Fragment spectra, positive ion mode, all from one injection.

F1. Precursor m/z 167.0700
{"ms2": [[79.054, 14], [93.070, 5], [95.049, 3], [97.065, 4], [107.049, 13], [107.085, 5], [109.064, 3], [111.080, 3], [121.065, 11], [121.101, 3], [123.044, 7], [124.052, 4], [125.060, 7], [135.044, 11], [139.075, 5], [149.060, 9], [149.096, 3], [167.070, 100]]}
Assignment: Composition C9H11O3+; not identified further. RT 0.9 min.
Peaks:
  79.054 C6H7+ loss of C3H4O3
  93.070 C7H9+ loss of C2H2O3
  95.049 C6H7O+ loss of C3H4O2
  97.065 C6H9O+ loss of C3H2O2
  107.049 C7H7O+ loss of C2H4O2
  109.064 C7H9O+ loss of C2H2O2
  111.080 C7H11O+ loss of C2O2
  121.065 C8H9O+ loss of CH2O2
  123.044 C7H7O2+ loss of C2H4O
  124.052 C7H8O2+•
  125.060 C7H9O2+ loss of C2H2O
  135.044 C8H7O2+ loss of CH4O
  139.075 C8H11O2+ loss of CO
  149.060 C9H9O2+ loss of H2O
  167.070 C9H11O3+ precursor

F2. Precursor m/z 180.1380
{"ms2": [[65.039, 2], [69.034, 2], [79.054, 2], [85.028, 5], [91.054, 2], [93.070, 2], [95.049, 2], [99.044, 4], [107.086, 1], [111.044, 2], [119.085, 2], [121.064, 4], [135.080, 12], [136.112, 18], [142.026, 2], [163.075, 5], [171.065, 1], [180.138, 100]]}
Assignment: Composition C11H18NO+; not identified further. RT 0.9 min.
Peaks:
  65.039 C5H5+
  69.034 C4H5O+
  79.054 C6H7+
  91.054 C7H7+ loss of C4H11NO
  93.070 C7H9+ loss of C4H9NO
  95.049 C6H7O+ loss of C5H11N
  107.086 C8H11+ loss of C3H7NO
  119.085 C9H11+ loss of C2H7NO
  121.064 C8H9O+ loss of C3H9N
  136.112 C9H14N+ loss of C2H4O
  180.138 C11H18NO+ precursor

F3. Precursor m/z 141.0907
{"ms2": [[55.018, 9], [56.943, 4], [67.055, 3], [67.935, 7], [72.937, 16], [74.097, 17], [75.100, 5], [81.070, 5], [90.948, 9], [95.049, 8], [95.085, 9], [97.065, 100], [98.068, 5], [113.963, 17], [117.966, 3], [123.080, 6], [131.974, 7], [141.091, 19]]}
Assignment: Composition C8H13O2+; not identified further. RT 1.0 min.
Peaks:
  55.018 C3H3O+ loss of C5H10O
  81.070 C6H9+ loss of C2H4O2
  95.049 C6H7O+ loss of C2H6O
  95.085 C7H11+ loss of CH2O2
  97.065 C6H9O+ loss of C2H4O
  141.091 C8H13O2+ precursor
Candidates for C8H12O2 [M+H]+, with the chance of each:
  ethenyl hex-2-enoate, C=COC(=O)C=CCCC, p=0.23
  6-ethenoxyhex-1-en-3-one, C=COCCCC(=O)C=C, p=0.07
  CCCC=CC(=O)CC=O (in silico), p=0.05
  5-oxooct-6-enal, CC=CC(=O)CCCC=O, p=0.04
  ethenyl 4-methylpent-2-enoate, C=COC(=O)C=CC(C)C, p=0.04
  other, p=0.57

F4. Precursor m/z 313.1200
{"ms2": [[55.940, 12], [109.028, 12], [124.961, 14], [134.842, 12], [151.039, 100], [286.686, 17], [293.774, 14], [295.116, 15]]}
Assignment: Unassigned. RT 1.1 min.

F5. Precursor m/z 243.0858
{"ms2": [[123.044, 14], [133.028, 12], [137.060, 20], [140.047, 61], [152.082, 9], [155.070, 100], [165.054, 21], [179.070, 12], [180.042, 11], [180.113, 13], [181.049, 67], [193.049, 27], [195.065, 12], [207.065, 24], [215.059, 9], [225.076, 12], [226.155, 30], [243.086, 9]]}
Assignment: Ion C11H15O6+, likely [M+H]+ of C11H14O6; structure open. Class: Organooxygen compounds. RT 1.1 min.
Peaks:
  123.044 C7H7O2+
  133.028 C8H5O2+
  137.060 C8H9O2+
  140.047 C7H8O3+•
  155.070 C8H11O3+ loss of C3H4O3
  165.054 C9H9O3+ loss of C2H6O3
  179.070 C10H11O3+ loss of CH2O2 + H2O
  180.042 C9H8O4+•
  181.049 C9H9O4+ loss of C2H6O2
  193.049 C10H9O4+ loss of CH6O2
  195.065 C10H11O4+ loss of CH4O2
  207.065 C11H11O4+ loss of 2 H2O
  225.076 C11H13O5+ loss of H2O
  243.086 C11H15O6+ precursor
Candidates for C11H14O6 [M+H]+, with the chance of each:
  2,3-dihydroxy-1-(4-hydroxy-3,5-dimethoxyphenyl)propan-1-one, COc1cc(C(=O)C(O)CO)cc(OC)c1O, p=0.48
  methyl 2-hydroxy-2-(4-hydroxy-3,5-dimethoxyphenyl)acetate, COC(=O)C(O)c1cc(OC)c(O)c(OC)c1, p=0.04
  other, p=0.48

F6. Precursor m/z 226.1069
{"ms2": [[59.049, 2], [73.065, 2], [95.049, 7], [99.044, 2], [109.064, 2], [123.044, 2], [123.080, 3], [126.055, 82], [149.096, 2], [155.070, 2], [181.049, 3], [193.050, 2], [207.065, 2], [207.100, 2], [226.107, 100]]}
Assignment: The ion is best explained as C11H16NO4+. RT 1.2 min.
Peaks:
  95.049 C6H7O+
  126.055 C6H8NO2+
  226.107 C11H16NO4+ precursor

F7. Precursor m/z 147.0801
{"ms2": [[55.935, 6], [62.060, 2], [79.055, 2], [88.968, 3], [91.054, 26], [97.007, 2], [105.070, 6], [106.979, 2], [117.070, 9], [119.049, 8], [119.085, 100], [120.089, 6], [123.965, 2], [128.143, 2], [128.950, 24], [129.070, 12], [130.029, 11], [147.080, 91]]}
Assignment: Composition C10H11O+; not identified further. RT 1.4 min.
Peaks:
  91.054 C7H7+ loss of C3H4O
  105.070 C8H9+ loss of C2H2O
  117.070 C9H9+ loss of CH2O
  119.049 C8H7O+ loss of C2H4
  119.085 C9H11+ loss of CO
  129.070 C10H9+ loss of H2O
  147.080 C10H11O+ precursor

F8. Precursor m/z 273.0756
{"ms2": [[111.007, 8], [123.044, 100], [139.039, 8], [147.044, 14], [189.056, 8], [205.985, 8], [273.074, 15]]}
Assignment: Composition C15H13O5+; not identified further. RT 1.4 min.
Peaks:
  111.007 C5H3O3+
  123.044 C7H7O2+
  139.039 C7H7O3+
  147.044 C9H7O2+
  273.074 C15H13O5+ precursor

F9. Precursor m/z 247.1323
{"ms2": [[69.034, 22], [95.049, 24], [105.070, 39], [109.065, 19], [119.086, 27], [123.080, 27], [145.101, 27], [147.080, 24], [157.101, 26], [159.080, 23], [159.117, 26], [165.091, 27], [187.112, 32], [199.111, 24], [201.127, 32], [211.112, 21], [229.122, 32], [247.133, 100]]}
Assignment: Composition C15H19O3+; not identified further. RT 1.6 min.
Peaks:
  69.034 C4H5O+
  95.049 C6H7O+
  105.070 C8H9+
  109.065 C7H9O+
  119.086 C9H11+
  145.101 C11H13+
  147.080 C10H11O+
  157.101 C12H13+ loss of C3H6O3
  159.080 C11H11O+ loss of C4H8O2
  159.117 C12H15+ loss of C3H4O3
  165.091 C10H13O2+ loss of C5H6O
  187.112 C13H15O+ loss of C2H4O2
  199.111 C14H15O+ loss of CH4O2
  201.127 C14H17O+ loss of CH2O2
  211.112 C15H15O+ loss of 2 H2O
  229.122 C15H17O2+ loss of H2O
  247.133 C15H19O3+ precursor

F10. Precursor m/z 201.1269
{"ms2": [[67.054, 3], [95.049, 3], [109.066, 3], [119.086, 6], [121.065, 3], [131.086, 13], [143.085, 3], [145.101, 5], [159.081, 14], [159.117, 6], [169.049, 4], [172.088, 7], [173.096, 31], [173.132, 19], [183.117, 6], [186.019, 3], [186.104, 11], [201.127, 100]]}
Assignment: Composition C14H17O+; not identified further. RT 1.6 min.
Peaks:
  67.054 C5H7+
  95.049 C6H7O+
  119.086 C9H11+ loss of C5H6O
  121.065 C8H9O+ loss of C6H8
  131.086 C10H11+ loss of C4H6O
  143.085 C11H11+ loss of C3H6O
  145.101 C11H13+ loss of C3H4O
  159.081 C11H11O+ loss of C3H6
  159.117 C12H15+ loss of C2H2O
  172.088 C12H12O+•
  173.096 C12H13O+ loss of C2H4
  173.132 C13H17+ loss of CO
  183.117 C14H15+ loss of H2O
  186.104 C13H14O+•
  201.127 C14H17O+ precursor

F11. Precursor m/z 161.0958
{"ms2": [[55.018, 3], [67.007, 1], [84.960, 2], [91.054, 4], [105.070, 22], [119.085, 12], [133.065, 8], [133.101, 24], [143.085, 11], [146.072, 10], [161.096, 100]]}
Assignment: Composition C11H13O+; not identified further. RT 1.7 min.
Peaks:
  55.018 C3H3O+
  91.054 C7H7+ loss of C4H6O
  105.070 C8H9+ loss of C3H4O
  119.085 C9H11+ loss of C2H2O
  133.065 C9H9O+ loss of C2H4
  133.101 C10H13+ loss of CO
  143.085 C11H11+ loss of H2O
  146.072 C10H10O+•
  161.096 C11H13O+ precursor

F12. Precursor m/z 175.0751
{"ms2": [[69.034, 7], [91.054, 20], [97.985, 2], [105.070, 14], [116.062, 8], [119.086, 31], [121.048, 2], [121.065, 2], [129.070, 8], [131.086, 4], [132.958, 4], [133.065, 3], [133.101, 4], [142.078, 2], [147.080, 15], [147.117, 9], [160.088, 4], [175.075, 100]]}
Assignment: Composition C11H11O2+; not identified further. Class: Coumarins and derivatives. RT 1.7 min.
Peaks:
  69.034 C4H5O+
  91.054 C7H7+ loss of C4H4O2
  105.070 C8H9+ loss of C3H2O2
  116.062 C9H8+•
  119.086 C9H11+ loss of C2O2
  121.065 C8H9O+ loss of C3H2O
  129.070 C10H9+ loss of CH2O2
  131.086 C10H11+ loss of CO2
  133.065 C9H9O+ loss of C2H2O
  147.080 C10H11O+ loss of CO
  175.075 C11H11O2+ precursor

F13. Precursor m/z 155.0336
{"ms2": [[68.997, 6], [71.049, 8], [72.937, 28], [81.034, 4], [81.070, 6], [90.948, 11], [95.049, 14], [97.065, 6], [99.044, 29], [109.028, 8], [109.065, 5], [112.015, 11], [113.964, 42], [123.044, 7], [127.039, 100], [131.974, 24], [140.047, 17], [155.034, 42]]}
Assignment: Ion C7H7O4+, likely [M+H]+ of C7H6O4; structure open. RT 1.7 min.
Peaks:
  68.997 C3HO2+ loss of C4H6O2
  71.049 C4H7O+ loss of C3O3
  81.034 C5H5O+ loss of C2H2O3
  99.044 C5H7O2+ loss of C2O2
  109.028 C6H5O2+ loss of CH2O2
  112.015 C5H4O3+•
  127.039 C6H7O3+ loss of CO
  155.034 C7H7O4+ precursor

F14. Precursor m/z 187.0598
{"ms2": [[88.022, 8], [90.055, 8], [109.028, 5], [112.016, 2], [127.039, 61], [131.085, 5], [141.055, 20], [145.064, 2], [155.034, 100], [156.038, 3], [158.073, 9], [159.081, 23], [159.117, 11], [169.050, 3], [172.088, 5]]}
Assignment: Ion C8H11O5+, likely [M+H]+ of C8H10O5; structure open. RT 1.8 min.
Peaks:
  109.028 C6H5O2+ loss of C2H6O3
  127.039 C6H7O3+ loss of C2H4O2
  141.055 C7H9O3+ loss of CH2O2
  155.034 C7H7O4+ loss of CH4O
Candidates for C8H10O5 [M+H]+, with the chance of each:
  dimethyl (2Z,4E)-2-hydroxyhexa-2,4-dienedioate, COC(=O)C=CC=C(O)C(=O)OC, p=0.05
  4R-Talactone B, COC(=O)CC1=C(O)C(=O)OC1C, p=0.05
  other, p=0.90

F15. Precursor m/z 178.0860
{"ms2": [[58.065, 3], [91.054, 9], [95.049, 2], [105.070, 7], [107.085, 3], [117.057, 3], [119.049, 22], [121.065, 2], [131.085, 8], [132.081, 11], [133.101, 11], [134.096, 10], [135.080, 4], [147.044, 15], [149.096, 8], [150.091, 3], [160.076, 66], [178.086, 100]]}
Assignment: Ion C10H12NO2+, likely [M+H]+ of C10H11NO2; structure open. RT 1.8 min.
Peaks:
  91.054 C7H7+ loss of C3H5NO2
  105.070 C8H9+ loss of C2H3NO2
  107.085 C8H11+ loss of C2HNO2
  119.049 C8H7O+ loss of C2H5NO
  132.081 C9H10N+ loss of CH2O2
  134.096 C9H12N+ loss of CO2
  147.044 C9H7O2+ loss of CH5N
  150.091 C9H12NO+ loss of CO
  160.076 C10H10NO+ loss of H2O
  178.086 C10H12NO2+ precursor
Candidates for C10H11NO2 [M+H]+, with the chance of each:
  CN1CC23CC1C=CC2=CC(=O)O3, p=0.06
  3-(methylaminomethyl)-3H-2-benzofuran-1-one, CNCC1OC(=O)c2ccccc21, p=0.06
  other, p=0.88

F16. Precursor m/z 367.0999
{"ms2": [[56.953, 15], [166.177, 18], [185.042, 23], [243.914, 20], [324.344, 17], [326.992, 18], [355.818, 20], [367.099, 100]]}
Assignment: Unknown. RT 1.8 min.

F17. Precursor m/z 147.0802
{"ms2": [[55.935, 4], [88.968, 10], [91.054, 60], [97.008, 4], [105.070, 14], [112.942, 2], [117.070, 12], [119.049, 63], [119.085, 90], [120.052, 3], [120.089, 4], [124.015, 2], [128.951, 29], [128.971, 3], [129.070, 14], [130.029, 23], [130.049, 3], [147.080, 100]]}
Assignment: Composition C10H11O+; not identified further. Class: Benzene and substituted derivatives. RT 1.9 min.
Peaks:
  91.054 C7H7+ loss of C3H4O
  105.070 C8H9+ loss of C2H2O
  117.070 C9H9+ loss of CH2O
  119.049 C8H7O+ loss of C2H4
  119.085 C9H11+ loss of CO
  129.070 C10H9+ loss of H2O
  147.080 C10H11O+ precursor
Candidates, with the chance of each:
  2-Methyl-3-phenyl-2-propenal, CC(C=O)=Cc1ccccc1 as [M+H]+, p=0.30
  5-(cyclopenten-1-yl)-4-hydroxycyclopent-2-en-1-one, O=C1C=CC(O)C1C1=CCCC1 as [M+H-H2O]+, p=0.08
  2-phenylbut-3-enal, C=CC(C=O)c1ccccc1 as [M+H]+, p=0.05
  other, p=0.57

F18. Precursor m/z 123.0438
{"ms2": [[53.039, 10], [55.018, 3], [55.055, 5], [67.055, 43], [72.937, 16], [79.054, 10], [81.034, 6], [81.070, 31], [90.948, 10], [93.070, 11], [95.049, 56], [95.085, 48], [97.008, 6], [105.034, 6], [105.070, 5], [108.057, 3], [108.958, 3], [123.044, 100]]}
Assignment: Composition C7H7O2+; not identified further. Possibly formed in the source. RT 1.9 min.
Peaks:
  53.039 C4H5+ loss of C3H2O2
  55.018 C3H3O+ loss of C4H4O
  67.055 C5H7+ loss of C2O2
  79.054 C6H7+ loss of CO2
  81.034 C5H5O+ loss of C2H2O
  95.049 C6H7O+ loss of CO
  105.034 C7H5O+ loss of H2O
  123.044 C7H7O2+ precursor

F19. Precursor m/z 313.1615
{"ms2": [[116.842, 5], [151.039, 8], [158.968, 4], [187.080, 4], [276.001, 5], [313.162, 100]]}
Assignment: Unknown. RT 1.9 min.

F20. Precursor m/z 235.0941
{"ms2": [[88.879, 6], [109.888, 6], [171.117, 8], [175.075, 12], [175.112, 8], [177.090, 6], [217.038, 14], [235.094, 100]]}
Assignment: Not annotated. RT 2.0 min.

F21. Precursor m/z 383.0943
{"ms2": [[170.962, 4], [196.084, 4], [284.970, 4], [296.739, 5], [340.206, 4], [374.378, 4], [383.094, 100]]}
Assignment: Unknown. RT 2.1 min.

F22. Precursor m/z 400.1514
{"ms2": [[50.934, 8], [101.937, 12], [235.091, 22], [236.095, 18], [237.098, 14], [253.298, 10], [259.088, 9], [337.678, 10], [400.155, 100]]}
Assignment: Unassigned. RT 2.1 min.

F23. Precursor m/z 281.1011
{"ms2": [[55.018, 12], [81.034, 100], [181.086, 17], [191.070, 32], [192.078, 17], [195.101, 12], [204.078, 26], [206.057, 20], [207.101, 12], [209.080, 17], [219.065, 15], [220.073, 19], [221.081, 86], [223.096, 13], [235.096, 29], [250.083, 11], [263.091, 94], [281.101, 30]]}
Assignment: Composition C14H17O6+; not identified further. RT 2.2 min.
Peaks:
  55.018 C3H3O+
  81.034 C5H5O+
  181.086 C10H13O3+
  191.070 C11H11O3+ loss of C3H6O3
  192.078 C11H12O3+•
  195.101 C11H15O3+ loss of C3H2O3
  204.078 C12H12O3+•
  206.057 C11H10O4+•
  207.101 C12H15O3+ loss of C2H2O3
  209.080 C11H13O4+ loss of C3H4O2
  219.065 C12H11O4+ loss of C2H6O2
  220.073 C12H12O4+•
  221.081 C12H13O4+ loss of C2H4O2
  223.096 C12H15O4+ loss of C2H2O2
  235.096 C13H15O4+ loss of CH2O2
  250.083 C13H14O5+•
  263.091 C14H15O5+ loss of H2O
  281.101 C14H17O6+ precursor

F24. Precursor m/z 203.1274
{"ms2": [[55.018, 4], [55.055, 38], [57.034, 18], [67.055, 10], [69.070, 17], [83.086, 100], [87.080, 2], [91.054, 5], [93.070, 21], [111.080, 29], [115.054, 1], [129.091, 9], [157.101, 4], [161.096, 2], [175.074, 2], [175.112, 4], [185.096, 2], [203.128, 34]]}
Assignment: Composition C10H19O4+; not identified further. RT 2.2 min.
Peaks:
  55.018 C3H3O+
  55.055 C4H7+
  57.034 C3H5O+
  67.055 C5H7+
  69.070 C5H9+
  83.086 C6H11+
  91.054 C7H7+
  93.070 C7H9+
  111.080 C7H11O+ loss of C3H8O3
  129.091 C7H13O2+ loss of C3H6O2
  203.128 C10H19O4+ precursor
Candidates, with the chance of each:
  O=C(CCCCCCO)OCC(O)CO as [M+H-H2O]+ (in silico), p=0.11
  2,3-dihydroxypropyl hept-4-enoate, CCC=CCCC(=O)OCC(O)CO as [M+H]+, p=0.04
  other, p=0.85

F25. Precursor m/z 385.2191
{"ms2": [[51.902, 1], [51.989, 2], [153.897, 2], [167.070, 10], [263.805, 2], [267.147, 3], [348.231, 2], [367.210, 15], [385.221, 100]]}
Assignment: Not annotated. RT 2.2 min.

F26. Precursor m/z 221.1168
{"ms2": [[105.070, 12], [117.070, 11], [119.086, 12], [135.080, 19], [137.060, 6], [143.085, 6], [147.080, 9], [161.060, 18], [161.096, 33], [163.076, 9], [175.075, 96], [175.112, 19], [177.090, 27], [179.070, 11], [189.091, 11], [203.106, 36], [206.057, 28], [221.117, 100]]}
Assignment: Composition C13H17O3+; not identified further. RT 2.3 min.
Peaks:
  105.070 C8H9+
  117.070 C9H9+
  119.086 C9H11+
  137.060 C8H9O2+ loss of C5H8O
  143.085 C11H11+ loss of C2H6O3
  147.080 C10H11O+ loss of C3H6O2
  161.060 C10H9O2+ loss of C3H8O
  161.096 C11H13O+ loss of C2H4O2
  163.076 C10H11O2+ loss of C3H6O
  175.075 C11H11O2+ loss of C2H6O
  175.112 C12H15O+ loss of CH2O2
  177.090 C11H13O2+ loss of C2H4O
  179.070 C10H11O3+ loss of C3H6
  189.091 C12H13O2+ loss of CH4O
  203.106 C13H15O2+ loss of H2O
  221.117 C13H17O3+ precursor

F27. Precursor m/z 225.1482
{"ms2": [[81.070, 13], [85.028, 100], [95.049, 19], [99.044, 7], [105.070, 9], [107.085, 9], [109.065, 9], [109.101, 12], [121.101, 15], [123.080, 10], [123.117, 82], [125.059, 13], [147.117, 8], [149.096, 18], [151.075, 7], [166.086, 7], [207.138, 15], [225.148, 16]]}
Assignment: Composition C13H21O3+; not identified further. RT 2.3 min.
Peaks:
  81.070 C6H9+
  85.028 C4H5O2+
  95.049 C6H7O+
  99.044 C5H7O2+
  105.070 C8H9+
  107.085 C8H11+
  109.065 C7H9O+
  109.101 C8H13+
  123.117 C9H15+
  125.059 C7H9O2+
  147.117 C11H15+ loss of C2H6O3
  149.096 C10H13O+ loss of C3H8O2
  151.075 C9H11O2+ loss of C4H10O
  207.138 C13H19O2+ loss of H2O
  225.148 C13H21O3+ precursor

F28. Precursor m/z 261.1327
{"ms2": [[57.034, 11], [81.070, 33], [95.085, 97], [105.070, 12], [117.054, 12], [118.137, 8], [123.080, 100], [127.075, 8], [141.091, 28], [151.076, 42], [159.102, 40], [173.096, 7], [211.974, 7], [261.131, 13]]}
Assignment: Composition C12H21O6+; not identified further. RT 2.3 min.
Peaks:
  57.034 C3H5O+
  81.070 C6H9+
  95.085 C7H11+
  105.070 C8H9+
  117.054 C5H9O3+
  127.075 C7H11O2+
  141.091 C8H13O2+
  151.076 C9H11O2+
  159.102 C8H15O3+
  261.131 C12H21O6+ precursor

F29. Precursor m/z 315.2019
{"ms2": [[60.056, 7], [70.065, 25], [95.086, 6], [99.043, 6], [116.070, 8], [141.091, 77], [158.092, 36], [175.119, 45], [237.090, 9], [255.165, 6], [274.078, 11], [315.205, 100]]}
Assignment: Level 3: related to the [M+H]+ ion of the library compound, CCCC=CC(=O)NC(CCCNC(=N)N)C(=O)O, with +C2H4O (+44.0262 Da). That gives C14H26N4O4 ([M+H]+). The link is tentative. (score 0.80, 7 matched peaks). RT 2.3 min.
Peaks:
  70.065 C4H8N+
  116.070 C5H10NO2+
  141.091 C8H13O2+
  158.092 C6H12N3O2+
  175.119 C6H15N4O2+
  315.205 C14H27N4O4+ precursor

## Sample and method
Source: Homo sapiens
Acquired on: Q Exactive
This injection: method: C18 reverse phase, positive mode, Q Exactive; treatment: sleep restriction/sleep loss; material: stool; extract: ethanol-water (9:1); time: visit 1
Title: ONR Primary - Stool
